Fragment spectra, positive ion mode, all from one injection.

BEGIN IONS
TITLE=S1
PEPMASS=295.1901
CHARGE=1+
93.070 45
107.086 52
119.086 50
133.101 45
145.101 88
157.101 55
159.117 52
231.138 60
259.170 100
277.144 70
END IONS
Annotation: The ion is C17H27O4+. RT 367 s.

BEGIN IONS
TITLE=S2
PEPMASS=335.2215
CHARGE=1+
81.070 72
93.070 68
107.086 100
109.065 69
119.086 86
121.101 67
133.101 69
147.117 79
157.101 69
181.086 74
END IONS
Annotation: C20H31O4+; most likely C20H30O4 as [M+H]+. No structure assigned. RT 369 s.

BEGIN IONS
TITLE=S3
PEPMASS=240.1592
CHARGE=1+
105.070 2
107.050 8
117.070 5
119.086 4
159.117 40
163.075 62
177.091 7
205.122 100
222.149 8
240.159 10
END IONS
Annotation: The ion is C13H22NO3+. Class: Phenylpropanoic acids. RT 370 s.

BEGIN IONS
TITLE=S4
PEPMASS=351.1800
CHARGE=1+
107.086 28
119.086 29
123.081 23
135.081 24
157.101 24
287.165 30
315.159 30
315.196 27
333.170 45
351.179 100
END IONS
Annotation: The ion is C19H27O6+. RT 370 s.

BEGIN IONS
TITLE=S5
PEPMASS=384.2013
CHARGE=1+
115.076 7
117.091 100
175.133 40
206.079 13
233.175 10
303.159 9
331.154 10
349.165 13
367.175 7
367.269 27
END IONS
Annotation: C19H30NO7+; most likely C19H26O7 as [M+NH4]+. No structure assigned. RT 371 s.

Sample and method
Source given for the study: environmental samples
MS platform: Q Exactive
Method: C18 reverse phase, Q Exactive
Setting: nearshore
Material: seawater dissolved organic matter
Extract: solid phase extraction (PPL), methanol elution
Depth (m): 12.1
Study: DOM samples from Aruba 2019
MassIVE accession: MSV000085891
